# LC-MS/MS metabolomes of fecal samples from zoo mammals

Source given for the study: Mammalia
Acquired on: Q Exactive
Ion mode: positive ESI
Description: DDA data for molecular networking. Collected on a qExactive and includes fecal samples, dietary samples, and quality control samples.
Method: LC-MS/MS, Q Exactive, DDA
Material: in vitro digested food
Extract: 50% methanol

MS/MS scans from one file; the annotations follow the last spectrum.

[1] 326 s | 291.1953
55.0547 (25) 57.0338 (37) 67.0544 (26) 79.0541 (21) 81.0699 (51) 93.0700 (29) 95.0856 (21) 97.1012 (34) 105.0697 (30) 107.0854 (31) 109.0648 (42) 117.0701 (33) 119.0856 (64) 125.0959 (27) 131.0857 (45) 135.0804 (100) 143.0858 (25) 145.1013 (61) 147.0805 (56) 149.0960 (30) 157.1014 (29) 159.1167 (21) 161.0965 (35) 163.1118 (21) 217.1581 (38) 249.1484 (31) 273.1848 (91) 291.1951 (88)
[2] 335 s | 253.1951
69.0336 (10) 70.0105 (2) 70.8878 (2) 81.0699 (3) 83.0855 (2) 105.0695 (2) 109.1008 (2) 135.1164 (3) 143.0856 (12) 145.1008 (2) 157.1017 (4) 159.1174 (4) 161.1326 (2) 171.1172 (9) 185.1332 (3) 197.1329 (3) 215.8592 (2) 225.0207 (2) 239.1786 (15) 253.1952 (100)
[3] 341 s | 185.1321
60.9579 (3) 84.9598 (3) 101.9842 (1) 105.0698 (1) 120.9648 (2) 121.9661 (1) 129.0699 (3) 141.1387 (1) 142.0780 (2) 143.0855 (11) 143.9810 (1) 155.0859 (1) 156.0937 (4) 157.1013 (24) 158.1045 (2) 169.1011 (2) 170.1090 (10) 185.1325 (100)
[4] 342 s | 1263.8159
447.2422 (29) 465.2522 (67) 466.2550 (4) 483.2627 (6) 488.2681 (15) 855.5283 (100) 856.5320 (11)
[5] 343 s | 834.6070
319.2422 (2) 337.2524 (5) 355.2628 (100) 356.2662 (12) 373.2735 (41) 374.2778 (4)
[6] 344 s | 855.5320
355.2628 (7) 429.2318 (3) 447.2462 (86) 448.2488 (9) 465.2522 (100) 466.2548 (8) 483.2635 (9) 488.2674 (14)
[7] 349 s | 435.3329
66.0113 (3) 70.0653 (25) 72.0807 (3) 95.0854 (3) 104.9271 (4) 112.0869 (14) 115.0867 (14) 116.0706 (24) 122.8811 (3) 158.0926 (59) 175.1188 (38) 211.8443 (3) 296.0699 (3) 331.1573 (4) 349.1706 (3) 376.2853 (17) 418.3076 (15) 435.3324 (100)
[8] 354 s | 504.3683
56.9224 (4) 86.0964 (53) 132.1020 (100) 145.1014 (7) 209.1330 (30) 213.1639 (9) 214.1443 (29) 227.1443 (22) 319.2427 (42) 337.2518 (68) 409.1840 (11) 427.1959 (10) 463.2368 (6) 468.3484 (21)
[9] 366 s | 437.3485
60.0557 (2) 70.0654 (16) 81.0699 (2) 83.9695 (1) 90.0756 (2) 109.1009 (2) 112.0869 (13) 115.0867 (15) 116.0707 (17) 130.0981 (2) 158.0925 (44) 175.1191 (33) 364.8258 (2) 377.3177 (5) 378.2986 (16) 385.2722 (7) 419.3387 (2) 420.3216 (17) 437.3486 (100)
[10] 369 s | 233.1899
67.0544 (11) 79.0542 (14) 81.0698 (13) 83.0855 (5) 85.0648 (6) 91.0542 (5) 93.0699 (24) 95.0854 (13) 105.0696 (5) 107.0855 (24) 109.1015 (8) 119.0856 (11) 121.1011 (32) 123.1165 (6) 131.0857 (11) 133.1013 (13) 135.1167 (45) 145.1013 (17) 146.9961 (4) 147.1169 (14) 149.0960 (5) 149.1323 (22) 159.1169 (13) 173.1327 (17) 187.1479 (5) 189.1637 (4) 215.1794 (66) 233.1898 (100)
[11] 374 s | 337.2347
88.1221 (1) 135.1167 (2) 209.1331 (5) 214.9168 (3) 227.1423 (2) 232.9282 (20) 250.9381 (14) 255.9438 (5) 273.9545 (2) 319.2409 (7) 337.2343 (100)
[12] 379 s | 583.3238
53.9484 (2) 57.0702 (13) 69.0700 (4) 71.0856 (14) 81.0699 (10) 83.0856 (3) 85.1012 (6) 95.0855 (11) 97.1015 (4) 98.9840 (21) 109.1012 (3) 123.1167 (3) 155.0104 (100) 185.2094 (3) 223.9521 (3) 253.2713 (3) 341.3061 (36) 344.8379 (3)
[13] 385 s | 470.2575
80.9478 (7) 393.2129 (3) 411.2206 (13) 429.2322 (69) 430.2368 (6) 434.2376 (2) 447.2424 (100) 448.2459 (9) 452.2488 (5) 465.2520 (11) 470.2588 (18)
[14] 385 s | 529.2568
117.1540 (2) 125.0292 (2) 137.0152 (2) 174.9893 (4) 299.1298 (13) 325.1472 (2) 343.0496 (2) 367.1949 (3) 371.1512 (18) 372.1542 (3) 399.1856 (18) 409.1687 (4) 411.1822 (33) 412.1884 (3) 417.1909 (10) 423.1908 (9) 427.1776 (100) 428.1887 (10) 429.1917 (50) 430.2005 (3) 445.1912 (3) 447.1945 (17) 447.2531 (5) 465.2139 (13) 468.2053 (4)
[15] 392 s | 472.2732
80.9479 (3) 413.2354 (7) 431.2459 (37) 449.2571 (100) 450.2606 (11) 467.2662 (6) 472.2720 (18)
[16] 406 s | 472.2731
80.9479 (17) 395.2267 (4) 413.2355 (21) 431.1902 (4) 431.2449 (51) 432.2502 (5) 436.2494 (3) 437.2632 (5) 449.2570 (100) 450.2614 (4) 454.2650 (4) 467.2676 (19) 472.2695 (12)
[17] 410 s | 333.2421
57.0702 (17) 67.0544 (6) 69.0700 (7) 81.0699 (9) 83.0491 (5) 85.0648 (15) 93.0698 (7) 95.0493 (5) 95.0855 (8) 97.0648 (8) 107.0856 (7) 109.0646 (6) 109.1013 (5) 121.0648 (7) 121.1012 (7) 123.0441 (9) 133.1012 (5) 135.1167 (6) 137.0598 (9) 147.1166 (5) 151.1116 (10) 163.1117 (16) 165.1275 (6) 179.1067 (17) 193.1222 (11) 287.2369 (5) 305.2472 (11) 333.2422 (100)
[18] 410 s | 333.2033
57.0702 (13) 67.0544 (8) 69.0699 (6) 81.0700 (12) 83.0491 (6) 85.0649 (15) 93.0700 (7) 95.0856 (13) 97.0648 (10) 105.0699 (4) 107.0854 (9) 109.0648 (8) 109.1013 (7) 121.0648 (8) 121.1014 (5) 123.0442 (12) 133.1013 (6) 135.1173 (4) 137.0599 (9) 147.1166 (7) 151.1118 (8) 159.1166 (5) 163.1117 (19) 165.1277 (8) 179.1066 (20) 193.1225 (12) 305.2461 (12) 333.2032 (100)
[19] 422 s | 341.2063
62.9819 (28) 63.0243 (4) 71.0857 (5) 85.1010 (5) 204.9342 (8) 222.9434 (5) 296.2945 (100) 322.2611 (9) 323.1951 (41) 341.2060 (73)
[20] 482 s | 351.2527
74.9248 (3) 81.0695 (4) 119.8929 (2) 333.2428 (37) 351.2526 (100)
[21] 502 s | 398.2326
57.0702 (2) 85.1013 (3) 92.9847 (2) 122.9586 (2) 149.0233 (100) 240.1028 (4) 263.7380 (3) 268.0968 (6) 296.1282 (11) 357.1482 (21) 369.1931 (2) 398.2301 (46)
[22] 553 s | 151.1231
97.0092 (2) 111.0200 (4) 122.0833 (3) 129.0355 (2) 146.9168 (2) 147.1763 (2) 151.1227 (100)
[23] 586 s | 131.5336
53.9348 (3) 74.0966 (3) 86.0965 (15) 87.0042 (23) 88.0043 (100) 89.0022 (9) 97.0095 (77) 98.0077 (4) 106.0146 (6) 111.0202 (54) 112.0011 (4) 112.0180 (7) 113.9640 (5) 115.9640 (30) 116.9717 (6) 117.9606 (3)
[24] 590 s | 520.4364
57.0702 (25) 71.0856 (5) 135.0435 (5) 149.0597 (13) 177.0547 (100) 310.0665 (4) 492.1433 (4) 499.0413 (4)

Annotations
1 (291.1953): Level 3: related to FA 18:4;O, with -H2 (-2.0157 Da). Likely C18H26O3, observed as [M+H]+. Reads as two fewer hydrogens (one more ring or double bond). Treat the relationship as a lead only.
2 (253.1951): The ion is C19H25+.
Possible structures for C19H28O2 [M+H-2H2O]+ (probability): COC1CCC2C3CCC4=CC(=O)CCC4C3CCC12C (0.13); Dehydroepiandrosterone, CC12CCC3C(CC=C4CC(O)CCC43C)C1CCC2=O (0.12); not listed (0.75)
3 (185.1321): The ion is C14H17+. (p = 1.00).
Possible structures (probability): Chamazulene, CCc1ccc(C)c2ccc(C)c-2c1 as [M+H]+ (0.30); CC1=CC2=C(C)C3(CC3)C(C)C(O)C2=C1 as [M+H-H2O]+ (0.04); not listed (0.66)
4 (1263.8159): No annotation.
5 (834.6070): Tentative composition C48H84NO10+. (p = 0.62)
6 (855.5320): No confident match or formula.
7 (435.3329): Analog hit: FA 20:3 amide of arginine | [M+H]+ | delta -28.0313 | -C2H4. So [M+H]+ of C24H42N4O3. The scaffold is a hypothesis.
8 (504.3683): The ion is C30H50NO5+. Likely class: Steroids and steroid derivatives. (p = 1.00)
9 (437.3485): C24H45N4O3+; most likely C24H44N4O3 as [M+H]+. No structure assigned. Likely class: Carboxylic acids and derivatives.
10 (233.1899): The ion is C16H25O+. (p = 1.00)
11 (337.2347): No annotation.
12 (583.3238): [M+H-H2O]+ of LPI 18:0, C27H53O12P. (p = 0.91)
13 (470.2575): Unknown.
14 (529.2568): Not annotated.
15 (472.2732): Unknown.
16 (472.2731): Unknown.
17 (333.2421): The ion is C21H33O3+.
18 (333.2033): The ion is C18H30NaO4+. This ion alone may not settle the call. (p = 0.95)
19 (341.2063): No annotation.
20 (351.2527): The ion is C21H35O4+. (p = 0.93)
21 (398.2326): Best structure, with high confidence: Diethylamino hydroxybenzoyl hexyl benzoate, CCCCCCOC(=O)c1ccccc1C(=O)c1ccc(N(CC)CC)cc1O (C24H31NO4, [M+H]+). Likely class: Benzene and substituted derivatives. (p = 0.93).
Possible structures for C24H31NO4 [M+H]+ (probability): Diethylamino hydroxybenzoyl hexyl benzoate, CCCCCCOC(=O)c1ccccc1C(=O)c1ccc(N(CC)CC)cc1O (0.93); not listed (0.07)
22 (151.1231): Unknown.
23 (131.5336): Not annotated.
24 (520.4364): C32H58NO4+; most likely C32H54O4 as [M+NH4]+. No structure assigned. (p = 0.98)
